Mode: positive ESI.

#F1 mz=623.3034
- 203.0527;12 <C6H12NaO6+>
- 383.2195;8 <C22H32NaO4+>
- 443.2412;3 <C24H36NaO6+>
- 503.2587;4
- 563.2828;54 <C28H44NaO10+>
- 564.2892;2
- 623.3038;100 <C30H48NaO12+ precursor>
Interpretation: Likely formula C30H48O12 ([M+Na]+, ion C30H48NaO12+). Class: Prenol lipids.

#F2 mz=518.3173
- 87.0440;100 <C4H7O2+>
- 89.0596;14 <C4H9O2+>
- 133.0860;8 <C6H13O3+>
Interpretation: Likely formula C22H44O12 ([M+NH4]+, ion C22H48NO12+). Class: Carboxylic acids and derivatives.
Structure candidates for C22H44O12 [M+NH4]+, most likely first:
- CC(=O)OCCOCCOCCOCCOCCOCCOCCOCCOCCOCCO (in silico) (21%)
- COC(=O)CCOCCOCCOCCOCCOCCOCCOCCOCCOCCO (3%)
- something else (76%)

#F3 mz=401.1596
- 51.9061;36
- 79.0542;64 <C6H7+>
- 89.0598;68 <C4H9O2+>
- 167.0706;100 <C9H11O3+>
- 208.0509;44 <C14H8O2+•>
- 315.0858;96 <C17H15O6+>
- 330.1104;60 <C18H18O6+•>
- 383.1515;52
Interpretation: Best ion formula, uncertain: C22H25O7+.

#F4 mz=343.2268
- 64.0255;57
- 95.0854;80 <C7H11+>
- 105.0700;100 <C8H9+>
- 123.0264;63
- 131.0853;73 <C10H11+>
- 141.0693;67 <C11H9+>
- 146.0734;63 <C10H10O+•>
- 265.1962;73
- 278.7174;65
- 283.2047;80 <C20H27O+>
- 283.3057;56
Interpretation: Composition C22H31O3+; not identified further.

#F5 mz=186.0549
- 55.9342;70
- 89.0386;100 <C7H5+>
- 117.0340;83 <C8H5O+>
- 135.0066;41
- 186.0556;57 <C11H8NO2+ precursor>
Interpretation: Composition C11H8NO2+; not identified further.

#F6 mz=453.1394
- 186.1071;15
- 189.0549;21 <C11H9O3+>
- 205.0493;30 <C11H9O4+>
- 245.0811;100 <C14H13O4+>
- 273.0764;48 <C15H13O5+>
- 417.7071;12
Interpretation: Composition C21H25O11+; not identified further.

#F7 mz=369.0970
- 91.0541;100 <C7H7+>
- 95.0492;42 <C6H7O+>
- 119.0488;51 <C8H7O+>
- 147.0442;45 <C9H7O2+>
- 175.0390;37 <C10H7O3+>
- 193.0480;36
- 205.0646;49 <C15H9O+>
- 220.0514;55 <C15H8O2+•>
- 267.0650;51 <C16H11O4+>
- 291.0649;47 <C18H11O4+>
- 323.0914;100 <C19H15O5+>
- 325.1063;41 <C19H17O5+>
- 327.0863;93 <C18H15O6+>
- 351.0863;55 <C20H15O6+>
Interpretation: Composition C20H17O7+; not identified further.
Structure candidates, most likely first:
- COc1cc(C(=CC(=O)O)Oc2ccc(C=CC(=O)O)cc2OC)ccc1O as [M+H-H2O]+ (7%)
- COc1cc(-c2oc3c(OC)cc(C=CC(=O)O)cc3c2C=O)ccc1O as [M+H]+ (7%)
- DCA-CC, COc1cc(C2Oc3c(OC)cc(C=CC(=O)O)cc3C2C(=O)O)ccc1O as [M+H-H2O]+ (7%)
- COc1cc(C=CC(=O)O)ccc1Oc1cc(C=CC(=O)O)cc(OC)c1O as [M+H-H2O]+ (3%)
- something else (76%)

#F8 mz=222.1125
- 72.0445;37 <C3H6NO+>
- 87.8898;30
- 89.0387;30 <C7H5+>
- 117.0332;37 <C8H5O+>
- 177.0546;100 <C10H9O3+>
Interpretation: Likely formula C12H15NO3 ([M+H]+, ion C12H16NO3+).
Structure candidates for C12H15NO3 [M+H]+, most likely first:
- N-ethyl-3-(4-hydroxy-3-methoxyphenyl)prop-2-enamide, CCNC(=O)C=Cc1ccc(O)c(OC)c1 (35%)
- 3-(4-hydroxy-3-methoxyphenyl)-N,N-dimethylprop-2-enamide, COc1cc(C=CC(=O)N(C)C)ccc1O (3%)
- something else (62%)

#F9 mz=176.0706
- 55.9344;15
- 89.0385;23 <C7H5+>
- 105.0571;8 <C7H7N+•>
- 117.0337;8 <C8H5O+>
- 117.0572;6 <C8H7N+•>
- 130.0652;6 <C9H8N+>
- 133.0522;32 <C8H7NO+•>
- 134.0363;6 <C8H6O2+•>
- 148.0755;7 <C9H10NO+>
- 149.0595;7 <C9H9O2+>
- 158.0600;36 <C10H8NO+>
- 161.0471;15 <C9H7NO2+•>
- 169.9771;7
- 176.0706;100 <C10H10NO2+ precursor>
Interpretation: Composition C10H10NO2+; not identified further.

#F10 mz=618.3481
- 80.0603;37
- 234.9926;40 <C3H7O12+>
- 265.1960;50 <C20H25+>
- 283.2059;100 <C20H27O+>
- 542.4459;40
Interpretation: Likely formula C30H48O12 ([M+NH4]+, ion C30H52NO12+). Class: Prenol lipids. Another ion of the same compound would help confirm this.

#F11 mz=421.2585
- 67.0541;29 <C5H7+>
- 81.0696;59 <C6H9+>
- 91.0544;56 <C7H7+>
- 93.0700;49 <C7H9+>
- 95.0857;53 <C7H11+>
- 105.0700;47 <C8H9+>
- 117.0702;43 <C9H9+>
- 119.0857;36 <C9H11+>
- 129.0701;36 <C10H9+>
- 131.0855;57 <C10H11+>
- 133.1012;34 <C10H13+>
- 143.0856;30 <C11H11+>
- 265.1948;61
- 283.2052;100 <C20H27O+>
Interpretation: Composition C24H37O6+; not identified further.

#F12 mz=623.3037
- 197.9023;4
- 203.0535;19 <C6H12NaO6+>
- 383.2174;4
- 443.2371;5
- 563.2850;46 <C30H43O10+>
- 589.2310;4
- 623.3041;100 <C30H48NaO12+ precursor>
Interpretation: Likely formula C30H48O12 ([M+Na]+, ion C30H48NaO12+). Class: Prenol lipids.

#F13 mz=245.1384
- 55.0178;9 <C3H3O+>
- 55.0542;100 <C4H7+>
- 57.0335;25 <C3H5O+>
- 67.0542;16 <C5H7+>
- 69.0698;9 <C5H9+>
- 79.0543;13 <C6H7+>
- 81.0697;15 <C6H9+>
- 83.0855;30 <C6H11+>
- 97.1011;50 <C7H13+>
- 107.0853;14 <C8H11+>
- 125.0961;50 <C8H13O+>
- 171.1021;9 <C9H15O3+>
- 189.1121;32 <C9H17O4+>
- 245.1378;25 <C12H21O5+ precursor>
Interpretation: Composition C12H21O5+; not identified further.

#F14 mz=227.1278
- 55.0178;10 <C3H3O+>
- 55.0542;100 <C4H7+>
- 67.0542;27 <C5H7+>
- 69.0699;10 <C5H9+>
- 79.0541;24 <C6H7+>
- 81.0698;21 <C6H9+>
- 83.0855;22 <C6H11+>
- 90.9766;9
- 97.1011;39 <C7H13+>
- 100.1120;19
- 107.0855;18 <C8H11+>
- 125.0961;39 <C8H13O+>
- 189.1125;24 <C9H17O4+>
- 227.1277;82 <C12H19O4+ precursor>
Interpretation: Composition C12H19O4+; not identified further.

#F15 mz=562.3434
- 87.0440;100 <C4H7O2+>
- 89.0596;13 <C4H9O2+>
- 133.0858;7 <C6H13O3+>
Interpretation: Likely formula C24H48O13 ([M+NH4]+, ion C24H52NO13+). Class: Organooxygen compounds.
Structure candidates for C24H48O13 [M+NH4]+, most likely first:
- CC(=O)OCCOCCOCCOCCOCCOCCOCCOCCOCCOCCOCCO (in silico) (22%)
- something else (78%)

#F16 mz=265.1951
- 91.0541;9 <C7H7+>
- 105.0698;11 <C8H9+>
- 129.0701;10 <C10H9+>
- 131.0854;11 <C10H11+>
- 143.0858;9 <C11H11+>
- 155.0851;10 <C12H11+>
- 167.0854;9 <C13H11+>
- 169.1010;9 <C13H13+>
- 181.1010;13 <C14H13+>
- 183.1166;11 <C14H15+>
- 195.1168;10 <C15H15+>
- 209.1324;12 <C16H17+>
- 223.1484;11 <C17H19+>
- 265.1952;100 <C20H25+ precursor>
Interpretation: Composition C20H25+; not identified further. Co-elutes with F10, which gives this ion as a fragment: possibly formed in the source.

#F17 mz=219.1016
- 91.0543;19 <C7H7+>
- 115.0542;26 <C9H7+>
- 128.0620;25 <C10H8+•>
- 129.0699;56 <C10H9+>
- 131.0854;36 <C10H11+>
- 141.0700;49 <C11H9+>
- 145.0648;19 <C10H9O+>
- 157.0646;25 <C11H9O+>
- 158.0725;36 <C11H10O+•>
- 159.0804;28 <C11H11O+>
- 174.0675;90 <C11H10O2+•>
- 189.0910;90 <C12H13O2+>
- 201.0911;38 <C13H13O2+>
- 219.1017;100 <C13H15O3+ precursor>
Interpretation: Composition C13H15O3+; not identified further.

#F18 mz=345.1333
- 137.0596;30 <C8H9O2+>
- 161.0597;28 <C10H9O2+>
- 165.0700;28 <C13H9+>
- 182.0723;13 <C13H10O+•>
- 193.0653;16 <C14H9O+>
- 203.0700;15 <C12H11O3+>
- 210.0677;26 <C14H10O2+•>
- 221.0596;18
- 225.0911;27 <C15H13O2+>
- 238.0622;19 <C15H10O3+•>
- 253.0860;42 <C16H13O3+>
- 267.1013;13 <C17H15O3+>
- 285.1124;100 <C17H17O4+>
- 327.1233;33 <C19H19O5+>
Interpretation: Likely formula C19H20O6 ([M+H]+, ion C19H21O6+).

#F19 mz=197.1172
- 67.0542;12
- 79.0543;13 <C6H7+>
- 81.0699;15 <C6H9+>
- 91.0542;42 <C7H7+>
- 93.0699;30 <C7H9+>
- 95.0489;16 <C6H7O+>
- 105.0699;58 <C8H9+>
- 107.0855;76 <C8H11+>
- 119.0854;11 <C9H11+>
- 133.1012;91 <C10H13+>
- 135.1168;52 <C10H15+>
- 161.0960;36 <C11H13O+>
- 179.1067;100 <C11H15O2+>
- 197.1172;97 <C11H17O3+ precursor>
Interpretation: [M+H]+, C11H16O3, CC1(C)CC(O)CC2(C)OC(=O)C=C12, Loliolide [level 2]. Belongs to Benzofurans.

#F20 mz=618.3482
- 67.0543;15 <C5H7+>
- 79.0542;14 <C6H7+>
- 85.0286;30 <C4H5O2+>
- 91.0543;27 <C7H7+>
- 93.0699;24 <C7H9+>
- 95.0856;29 <C7H11+>
- 105.0700;25 <C8H9+>
- 107.0854;16 <C8H11+>
- 131.0858;30 <C10H11+>
- 145.1013;18 <C11H13+>
- 173.1327;26 <C13H17+>
- 265.1951;30 <C20H25+>
- 283.2062;100 <C20H27O+>
- 301.2166;21 <C20H29O2+>
Interpretation: Likely formula C30H48O12 ([M+NH4]+, ion C30H52NO12+).
